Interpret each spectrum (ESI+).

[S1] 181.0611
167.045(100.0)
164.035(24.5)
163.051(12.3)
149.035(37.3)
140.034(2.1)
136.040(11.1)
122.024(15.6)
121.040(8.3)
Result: Ion C8H9N2O3+, likely [M+H]+ of C8H8N2O3; structure open. Class: Pyridines and derivatives. (p = 0.93). tR 683 s.
Possible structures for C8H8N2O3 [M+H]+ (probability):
  methyl 6-carbamoylpyridine-2-carboxylate, COC(=O)c1cccc(C(N)=O)n1 (36%)
  other (64%)
Peak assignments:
  121.040 C6H5N2O+ (C2H4O2 lost)
  122.024 C6H4NO2+ (C2H5NO lost)
  136.040 C7H6NO2+ (CH3NO lost)
  149.035 C7H5N2O2+ (CH4O lost)
  163.051 C8H7N2O2+ (H2O lost)
  164.035 C8H6NO3+ (NH3 lost)
  167.045 C7H7N2O3+ (CH2 lost)

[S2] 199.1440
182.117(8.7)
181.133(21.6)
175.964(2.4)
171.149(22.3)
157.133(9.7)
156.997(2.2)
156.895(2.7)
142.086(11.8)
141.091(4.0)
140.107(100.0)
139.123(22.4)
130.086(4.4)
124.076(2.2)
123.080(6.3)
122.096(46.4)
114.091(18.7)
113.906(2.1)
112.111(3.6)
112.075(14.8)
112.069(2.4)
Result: Composition C10H19N2O2+; not identified further. (p = 0.97). tR 612 s.
Peak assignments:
  112.075 C6H10NO+ (C4H9NO lost)
  114.091 C6H12NO+ (C4H7NO lost)
  122.096 C8H12N+ (C2H7NO2 lost)
  123.080 C8H11O+ (C2H8N2O lost)
  130.086 C6H12NO2+ (C4H7N lost)
  139.123 C8H15N2+ (C2H4O2 lost)
  140.107 C8H14NO+ (C2H5NO lost)
  141.091 C8H13O2+ (C2H6N2 lost)
  142.086 C7H12NO2+ (C3H7N lost)
  157.133 C8H17N2O+ (C2H2O lost)
  171.149 C9H19N2O+ (CO lost)
  181.133 C10H17N2O+ (H2O lost)
  182.117 C10H16NO2+ (NH3 lost)

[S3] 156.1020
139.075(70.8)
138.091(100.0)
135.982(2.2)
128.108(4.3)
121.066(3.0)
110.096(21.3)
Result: Ion C8H14NO2+, likely [M+H]+ of C8H13NO2; structure open. (p = 0.93). tR 573 s.
Peak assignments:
  110.096 C7H12N+ (CH2O2 lost)
  128.108 C7H14NO+ (CO lost)
  138.091 C8H12NO+ (H2O lost)
  139.075 C8H11O2+ (NH3 lost)

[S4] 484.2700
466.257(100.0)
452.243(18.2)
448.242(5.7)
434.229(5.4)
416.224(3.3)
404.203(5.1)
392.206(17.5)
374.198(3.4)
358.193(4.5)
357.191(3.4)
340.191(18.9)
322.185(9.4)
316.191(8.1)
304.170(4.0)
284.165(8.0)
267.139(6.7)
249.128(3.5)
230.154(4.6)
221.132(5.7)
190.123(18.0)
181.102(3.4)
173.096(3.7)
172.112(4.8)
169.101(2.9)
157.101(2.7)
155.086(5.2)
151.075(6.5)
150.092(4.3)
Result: Tentative composition C28H38NO6+. (p = 0.69). tR 882 s.
Peak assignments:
  150.092 C9H12NO+
  151.075 C9H11O2+
  155.086 C12H11+
  172.112 C12H14N+
  190.123 C12H16NO+
  221.132 C17H17+
  230.154 C15H20NO+
  267.139 C18H19O2+
  284.165 C18H22NO2+
  304.170 C21H22NO+
  316.191 C19H26NO3+
  340.191 C21H26NO3+
  392.206 C21H30NO6+ (C7H8 lost)
  404.203 C22H30NO6+ (C6H8 lost)
  434.229 C27H32NO4+ (CH6O2 lost)
  452.243 C27H34NO5+ (CH4O lost)
  466.257 C28H36NO5+ (H2O lost)

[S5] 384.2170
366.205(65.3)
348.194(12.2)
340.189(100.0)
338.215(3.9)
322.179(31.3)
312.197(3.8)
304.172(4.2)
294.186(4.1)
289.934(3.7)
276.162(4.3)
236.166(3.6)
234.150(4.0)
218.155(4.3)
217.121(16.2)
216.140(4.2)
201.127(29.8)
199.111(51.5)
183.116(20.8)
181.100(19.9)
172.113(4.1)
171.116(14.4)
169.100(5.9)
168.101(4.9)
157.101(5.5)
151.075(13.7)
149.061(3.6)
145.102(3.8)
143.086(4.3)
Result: Composition C23H30NO4+; not identified further. (p = 0.96). tR 854 s.
Peak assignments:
  143.086 C11H11+
  151.075 C9H11O2+
  157.101 C12H13+
  168.101 C9H14NO2+
  169.100 C13H13+
  171.116 C13H15+
  172.113 C12H14N+
  181.100 C14H13+
  183.116 C14H15+
  199.111 C14H15O+
  201.127 C14H17O+
  217.121 C14H17O2+
  218.155 C14H20NO+
  234.150 C14H20NO2+
  294.186 C20H24NO+ (C3H6O3 lost)
  322.179 C21H24NO2+ (C2H6O2 lost)
  340.189 C21H26NO3+ (C2H4O lost)
  348.194 C23H26NO2+ (2 H2O lost)
  366.205 C23H28NO3+ (H2O lost)

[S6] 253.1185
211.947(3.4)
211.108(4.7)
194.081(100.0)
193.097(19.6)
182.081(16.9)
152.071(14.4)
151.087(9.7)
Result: Ion C12H17N2O4+, likely [M+H]+ of C12H16N2O4; structure open. Class: Pyridines and derivatives. (p = 0.96). tR 581 s.
Possible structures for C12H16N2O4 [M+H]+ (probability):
  CC(=O)NCc1c(COC(C)=O)cnc(C)c1O (in silico) (20%)
  CC(=O)NCc1c(CO)cnc(C)c1OC(C)=O (3%)
  other (77%)
Peak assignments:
  151.087 C8H11N2O+
  152.071 C8H10NO2+
  182.081 C9H12NO3+ (C3H5NO lost)
  193.097 C10H13N2O2+ (C2H4O2 lost)
  194.081 C10H12NO3+ (C2H5NO lost)
  211.108 C10H15N2O3+ (C2H2O lost)

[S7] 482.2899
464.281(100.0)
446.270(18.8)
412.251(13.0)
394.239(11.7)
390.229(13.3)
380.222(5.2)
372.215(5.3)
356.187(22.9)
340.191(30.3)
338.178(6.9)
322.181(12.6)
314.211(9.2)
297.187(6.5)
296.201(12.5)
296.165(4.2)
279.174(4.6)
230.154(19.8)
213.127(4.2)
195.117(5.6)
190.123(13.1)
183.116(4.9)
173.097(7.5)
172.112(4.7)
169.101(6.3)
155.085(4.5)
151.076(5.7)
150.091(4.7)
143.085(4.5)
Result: Composition C29H40NO5+; not identified further. (p = 0.98). tR 963 s.
Peak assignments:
  143.085 C11H11+
  150.091 C9H12NO+
  151.076 C9H11O2+
  155.085 C12H11+
  169.101 C13H13+
  172.112 C12H14N+
  173.097 C12H13O+
  183.116 C14H15+
  190.123 C12H16NO+
  195.117 C15H15+
  213.127 C15H17O+
  230.154 C15H20NO+
  279.174 C20H23O+
  296.165 C19H22NO2+
  296.201 C20H26NO+
  297.187 C20H25O2+
  314.211 C20H28NO2+
  322.181 C21H24NO2+
  340.191 C21H26NO3+
  356.187 C21H26NO4+
  372.215 C22H30NO4+
  380.222 C24H30NO3+
  390.229 C22H32NO5+ (C7H8 lost)
  394.239 C25H32NO3+ (C4H8O2 lost)
  446.270 C29H36NO3+ (2 H2O lost)
  464.281 C29H38NO4+ (H2O lost)

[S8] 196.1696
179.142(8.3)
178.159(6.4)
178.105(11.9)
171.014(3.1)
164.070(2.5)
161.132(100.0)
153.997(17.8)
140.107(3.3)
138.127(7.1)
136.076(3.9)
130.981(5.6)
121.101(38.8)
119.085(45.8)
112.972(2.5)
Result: Composition C12H22NO+; not identified further. (p = 0.99). tR 597 s.
Peak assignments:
  119.085 C9H11+ (C3H11NO lost)
  121.101 C9H13+ (C3H9NO lost)
  138.127 C9H16N+ (C3H6O lost)
  161.132 C12H17+ (H2O + NH3 lost)
  178.159 C12H20N+ (H2O lost)
  179.142 C12H19O+ (NH3 lost)

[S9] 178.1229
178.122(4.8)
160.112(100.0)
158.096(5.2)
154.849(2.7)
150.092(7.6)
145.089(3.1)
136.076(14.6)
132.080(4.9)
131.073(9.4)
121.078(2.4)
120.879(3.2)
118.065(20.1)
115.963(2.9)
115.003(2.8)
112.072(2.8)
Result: Ion C11H16NO+, likely [M+H]+ of C11H15NO; structure open. (p = 0.98). tR 645 s.
Peak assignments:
  118.065 C8H8N+ (C3H8O lost)
  132.080 C9H10N+ (C2H6O lost)
  136.076 C8H10NO+ (C3H6 lost)
  150.092 C9H12NO+ (C2H4 lost)
  160.112 C11H14N+ (H2O lost)
  178.122 precursor

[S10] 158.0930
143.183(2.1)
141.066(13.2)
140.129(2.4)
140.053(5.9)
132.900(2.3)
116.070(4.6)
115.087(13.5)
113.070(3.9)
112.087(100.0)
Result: Ion C6H12N3O2+, likely [M+H]+ of C6H11N3O2; structure open. Class: Carboxylic acids and derivatives. (p = 0.93). tR 434 s.
Possible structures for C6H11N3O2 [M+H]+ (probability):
  2-amino-5-(cyanoamino)pentanoic acid, N#CNCCCC(N)C(=O)O (39%)
  NC1=NCCCC(C(=O)O)N1 (10%)
  other (51%)
Peak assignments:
  112.087 C5H10N3+ (CH2O2 lost)
  115.087 C5H11N2O+ (HNCO lost)
  116.070 C5H10NO2+ (CH2N2 lost)
  141.066 C6H9N2O2+ (NH3 lost)

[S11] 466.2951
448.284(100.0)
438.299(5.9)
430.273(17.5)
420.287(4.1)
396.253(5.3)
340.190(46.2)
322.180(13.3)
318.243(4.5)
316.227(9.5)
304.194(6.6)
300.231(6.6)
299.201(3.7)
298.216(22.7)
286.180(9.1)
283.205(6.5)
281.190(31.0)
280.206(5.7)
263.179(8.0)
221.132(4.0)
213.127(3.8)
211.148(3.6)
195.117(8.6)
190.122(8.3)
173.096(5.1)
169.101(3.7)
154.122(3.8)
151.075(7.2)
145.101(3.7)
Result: Composition C29H40NO4+; not identified further. (p = 0.97). tR 1012 s.
Peak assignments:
  151.075 C9H11O2+
  173.096 C12H13O+
  190.122 C12H16NO+
  195.117 C15H15+
  263.179 C20H23+
  280.206 C20H26N+
  281.190 C20H25O+
  283.205 C20H27O+
  286.180 C18H24NO2+
  298.216 C20H28NO+
  300.231 C20H30NO+
  316.227 C20H30NO2+
  318.243 C20H32NO2+
  322.180 C21H24NO2+
  340.190 C21H26NO3+
  396.253 C25H34NO3+ (C4H6O lost)
  420.287 C28H38NO2+ (CH2O2 lost)
  430.273 C29H36NO2+ (2 H2O lost)
  438.299 C28H40NO3+ (CO lost)
  448.284 C29H38NO3+ (H2O lost)

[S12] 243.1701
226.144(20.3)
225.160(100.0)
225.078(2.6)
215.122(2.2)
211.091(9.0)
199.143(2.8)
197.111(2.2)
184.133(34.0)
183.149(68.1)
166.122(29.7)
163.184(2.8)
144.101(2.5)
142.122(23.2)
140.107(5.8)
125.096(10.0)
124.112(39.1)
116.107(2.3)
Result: Ion C12H23N2O3+, likely [M+H]+ of C12H22N2O3; structure open. Class: Carboxylic acids and derivatives. (p = 0.94). tR 575 s.
Peak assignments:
  124.112 C8H14N+
  125.096 C8H13O+
  140.107 C8H14NO+
  142.122 C8H16NO+
  166.122 C10H16NO+ (C2H7NO2 lost)
  183.149 C10H19N2O+ (C2H4O2 lost)
  184.133 C10H18NO2+ (C2H5NO lost)
  225.160 C12H21N2O2+ (H2O lost)
  226.144 C12H20NO3+ (NH3 lost)

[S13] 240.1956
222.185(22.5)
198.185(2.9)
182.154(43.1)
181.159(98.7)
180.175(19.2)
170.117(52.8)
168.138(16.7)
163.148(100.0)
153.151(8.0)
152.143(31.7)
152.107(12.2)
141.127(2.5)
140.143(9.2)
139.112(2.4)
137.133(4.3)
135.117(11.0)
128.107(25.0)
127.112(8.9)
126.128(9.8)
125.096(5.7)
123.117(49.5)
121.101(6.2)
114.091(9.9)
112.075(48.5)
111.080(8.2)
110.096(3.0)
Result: Composition C14H26NO2+; not identified further. (p = 0.95). tR 947 s.
Peak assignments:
  111.080 C7H11O+
  112.075 C6H10NO+
  114.091 C6H12NO+
  121.101 C9H13+
  123.117 C9H15+
  125.096 C8H13O+
  126.128 C8H16N+
  127.112 C8H15O+
  128.107 C7H14NO+
  135.117 C10H15+
  137.133 C10H17+
  140.143 C9H18N+
  152.107 C9H14NO+ (C5H12O lost)
  152.143 C10H18N+ (C4H8O2 lost)
  163.148 C12H19+ (C2H7NO2 lost)
  168.138 C10H18NO+ (C4H8O lost)
  170.117 C9H16NO2+ (C5H10 lost)
  180.175 C12H22N+ (C2H4O2 lost)
  181.159 C12H21O+ (C2H5NO lost)
  182.154 C11H20NO+ (C3H6O lost)
  222.185 C14H24NO+ (H2O lost)

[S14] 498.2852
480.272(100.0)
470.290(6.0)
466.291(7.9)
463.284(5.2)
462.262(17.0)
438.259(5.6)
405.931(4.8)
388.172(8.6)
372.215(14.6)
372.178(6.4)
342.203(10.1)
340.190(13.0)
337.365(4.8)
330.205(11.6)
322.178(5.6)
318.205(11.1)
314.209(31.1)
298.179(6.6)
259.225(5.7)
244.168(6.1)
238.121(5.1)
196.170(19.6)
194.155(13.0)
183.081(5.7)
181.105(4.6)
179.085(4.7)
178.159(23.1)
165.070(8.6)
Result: Ion C29H40NO6+, likely [M+H]+ of C29H39NO6; structure open. (p = 0.90). tR 1076 s.
Peak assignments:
  165.070 C13H9+
  178.159 C12H20N+
  179.085 C14H11+
  183.081 C13H11O+
  194.155 C12H20NO+
  196.170 C12H22NO+
  238.121 C16H16NO+
  244.168 C16H22NO+
  259.225 C15H31O3+
  298.179 C19H24NO2+
  314.209 C20H28NO2+
  318.205 C19H28NO3+
  322.178 C21H24NO2+
  330.205 C20H28NO3+
  340.190 C21H26NO3+
  372.178 C21H26NO5+
  372.215 C22H30NO4+
  388.172 C21H26NO6+
  462.262 C29H36NO4+ (2 H2O lost)
  470.290 C28H40NO5+ (CO lost)
  480.272 C29H38NO5+ (H2O lost)

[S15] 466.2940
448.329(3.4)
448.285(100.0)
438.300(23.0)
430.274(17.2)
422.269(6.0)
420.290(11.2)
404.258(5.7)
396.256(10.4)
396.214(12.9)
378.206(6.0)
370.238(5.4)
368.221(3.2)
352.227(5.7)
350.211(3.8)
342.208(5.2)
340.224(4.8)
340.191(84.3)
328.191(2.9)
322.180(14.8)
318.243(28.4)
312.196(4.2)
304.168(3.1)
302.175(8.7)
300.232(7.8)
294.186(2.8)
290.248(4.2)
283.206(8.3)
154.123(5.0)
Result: Composition C29H40NO4+; not identified further. (p = 0.95). tR 974 s.
Peak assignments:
  154.123 C9H16NO+
  283.206 C20H27O+
  290.248 C19H32NO+
  300.232 C20H30NO+
  302.175 C18H24NO3+
  312.196 C20H26NO2+
  318.243 C20H32NO2+
  322.180 C21H24NO2+
  340.191 C21H26NO3+
  340.224 C22H30NO2+
  342.208 C21H28NO3+
  352.227 C23H30NO2+
  370.238 C23H32NO3+ (C6H8O lost)
  378.206 C24H28NO3+ (C5H12O lost)
  396.214 C24H30NO4+ (C5H10 lost)
  404.258 C27H34NO2+ (C2H6O2 lost)
  420.290 C28H38NO2+ (CH2O2 lost)
  422.269 C27H36NO3+ (C2H4O lost)
  430.274 C29H36NO2+ (2 H2O lost)
  438.300 C28H40NO3+ (CO lost)
  448.285 C29H38NO3+ (H2O lost)

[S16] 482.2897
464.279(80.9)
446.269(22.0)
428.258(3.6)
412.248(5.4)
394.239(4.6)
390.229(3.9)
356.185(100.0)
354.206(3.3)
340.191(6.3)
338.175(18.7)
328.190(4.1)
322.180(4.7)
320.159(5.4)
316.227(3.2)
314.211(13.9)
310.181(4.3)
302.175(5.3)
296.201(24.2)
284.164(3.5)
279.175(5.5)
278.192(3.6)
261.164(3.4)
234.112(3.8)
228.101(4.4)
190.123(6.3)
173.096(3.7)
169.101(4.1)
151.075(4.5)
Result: Composition C29H40NO5+; not identified further. (p = 0.98). tR 874 s.
Peak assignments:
  151.075 C9H11O2+
  169.101 C13H13+
  190.123 C12H16NO+
  228.101 C14H14NO2+
  279.175 C20H23O+
  296.201 C20H26NO+
  302.175 C18H24NO3+
  310.181 C20H24NO2+
  314.211 C20H28NO2+
  322.180 C21H24NO2+
  328.190 C20H26NO3+
  338.175 C21H24NO3+
  340.191 C21H26NO3+
  356.185 C21H26NO4+
  394.239 C25H32NO3+ (C4H8O2 lost)
  412.248 C25H34NO4+ (C4H6O lost)
  446.269 C29H36NO3+ (2 H2O lost)
  464.279 C29H38NO4+ (H2O lost)

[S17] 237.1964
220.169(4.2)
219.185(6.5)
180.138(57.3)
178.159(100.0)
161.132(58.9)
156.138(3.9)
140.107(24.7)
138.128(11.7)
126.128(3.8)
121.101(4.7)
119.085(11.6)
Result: Tentative composition C14H25N2O+. (p = 0.52). tR 548 s.
Peak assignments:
  119.085 C9H11+
  121.101 C9H13+
  138.128 C9H16N+ (C5H9NO lost)
  140.107 C8H14NO+ (C6H11N lost)
  161.132 C12H17+ (C2H8N2O lost)
  178.159 C12H20N+ (C2H5NO lost)
  180.138 C11H18NO+ (C3H7N lost)
  219.185 C14H23N2+ (H2O lost)
  220.169 C14H22NO+ (NH3 lost)

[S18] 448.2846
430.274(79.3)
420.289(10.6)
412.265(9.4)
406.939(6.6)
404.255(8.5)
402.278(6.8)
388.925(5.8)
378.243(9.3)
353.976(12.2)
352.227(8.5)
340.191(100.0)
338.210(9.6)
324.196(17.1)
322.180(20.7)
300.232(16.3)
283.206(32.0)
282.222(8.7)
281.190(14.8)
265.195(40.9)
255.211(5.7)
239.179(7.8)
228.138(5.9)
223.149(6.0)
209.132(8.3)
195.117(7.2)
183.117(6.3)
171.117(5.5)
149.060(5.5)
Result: Tentative composition C29H38NO3+. (p = 0.84). tR 1164 s.
Peak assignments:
  149.060 C9H9O2+
  171.117 C13H15+
  183.117 C14H15+
  195.117 C15H15+
  209.132 C16H17+
  223.149 C17H19+
  228.138 C15H18NO+
  239.179 C18H23+
  255.211 C19H27+
  265.195 C20H25+
  281.190 C20H25O+
  282.222 C20H28N+
  283.206 C20H27O+
  300.232 C20H30NO+
  322.180 C21H24NO2+
  324.196 C21H26NO2+
  338.210 C22H28NO2+
  340.191 C21H26NO3+
  352.227 C23H30NO2+ (C6H8O lost)
  378.243 C25H32NO2+ (C4H6O lost)
  402.278 C28H36NO+ (CH2O2 lost)
  404.255 C27H34NO2+ (C2H4O lost)
  412.265 C29H34NO+ (2 H2O lost)
  420.289 C28H38NO2+ (CO lost)
  430.274 C29H36NO2+ (H2O lost)

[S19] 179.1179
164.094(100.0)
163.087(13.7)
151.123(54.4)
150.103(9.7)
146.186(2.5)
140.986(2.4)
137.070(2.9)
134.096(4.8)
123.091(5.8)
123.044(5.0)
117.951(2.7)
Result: Composition C10H15N2O+; not identified further. (p = 1.00). tR 761 s.
Peak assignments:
  123.091 C7H11N2+ (C3H4O lost)
  134.096 C9H12N+ (CH3NO lost)
  151.123 C9H15N2+ (CO lost)
  163.087 C9H11N2O+ (CH4 lost)

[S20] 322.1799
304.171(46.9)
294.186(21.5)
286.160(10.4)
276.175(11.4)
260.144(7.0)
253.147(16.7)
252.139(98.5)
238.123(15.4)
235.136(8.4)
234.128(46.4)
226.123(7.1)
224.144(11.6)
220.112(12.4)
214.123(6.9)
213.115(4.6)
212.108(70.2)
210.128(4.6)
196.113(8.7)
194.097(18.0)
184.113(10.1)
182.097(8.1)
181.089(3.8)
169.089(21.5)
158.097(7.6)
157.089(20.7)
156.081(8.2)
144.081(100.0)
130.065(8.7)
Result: Ion C21H24NO2+, likely [M+H]+ of C21H23NO2; structure open. (p = 0.86). tR 720 s.
Peak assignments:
  130.065 C9H8N+
  144.081 C10H10N+
  156.081 C11H10N+
  158.097 C11H12N+
  182.097 C13H12N+
  184.113 C13H14N+
  194.097 C14H12N+
  196.113 C14H14N+
  210.128 C15H16N+
  212.108 C14H14NO+
  214.123 C14H16NO+
  220.112 C16H14N+
  224.144 C16H18N+ (C5H6O2 lost)
  226.123 C15H16NO+ (C6H8O lost)
  234.128 C17H16N+ (C4H8O2 lost)
  238.123 C16H16NO+ (C5H8O lost)
  252.139 C17H18NO+ (C4H6O lost)
  260.144 C19H18N+ (C2H6O2 lost)
  276.175 C20H22N+ (CH2O2 lost)
  286.160 C21H20N+ (2 H2O lost)
  294.186 C20H24NO+ (CO lost)
  304.171 C21H22NO+ (H2O lost)

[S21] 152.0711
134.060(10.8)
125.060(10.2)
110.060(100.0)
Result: Composition C8H10NO2+; not identified further. (p = 0.91). tR 482 s.
Possible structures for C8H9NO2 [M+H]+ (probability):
  Acetaminophen, CC(=O)Nc1ccc(O)cc1 (32%)
  2-Acetamidophenol, CC(=O)Nc1ccccc1O (7%)
  3-Acetamidophenol, CC(=O)Nc1cccc(O)c1 (4%)
  other (57%)
Peak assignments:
  110.060 C6H8NO+ (C2H2O lost)
  125.060 C7H9O2+ (HCN lost)
  134.060 C8H8NO+ (H2O lost)

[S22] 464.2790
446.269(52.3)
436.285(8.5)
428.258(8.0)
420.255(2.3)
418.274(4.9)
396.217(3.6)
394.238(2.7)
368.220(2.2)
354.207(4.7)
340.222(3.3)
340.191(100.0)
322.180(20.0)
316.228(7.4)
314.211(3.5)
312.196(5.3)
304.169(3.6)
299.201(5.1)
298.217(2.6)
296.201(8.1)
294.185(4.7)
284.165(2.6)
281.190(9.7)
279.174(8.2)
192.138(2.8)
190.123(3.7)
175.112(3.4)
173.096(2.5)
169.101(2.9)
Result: Composition C29H38NO4+; not identified further. (p = 0.98). tR 1044 s.
Peak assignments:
  279.174 C20H23O+
  281.190 C20H25O+
  294.185 C20H24NO+
  296.201 C20H26NO+
  299.201 C20H27O2+
  312.196 C20H26NO2+
  316.228 C20H30NO2+
  322.180 C21H24NO2+
  340.191 C21H26NO3+
  354.207 C22H28NO3+
  418.274 C28H36NO2+ (CH2O2 lost)
  428.258 C29H34NO2+ (2 H2O lost)
  436.285 C28H38NO3+ (CO lost)
  446.269 C29H36NO3+ (H2O lost)

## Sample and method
Source: Actinomycetes
Study design: Actinomycete strains were extracted with different solvents and profiled by LC-MS/MS to mine peptides and other novel compounds. The design compares extracts of several strains and extraction fractions.
Sample: extract: ethyl acetate
Project: T ISH SEVEN STRAIN MODELLING
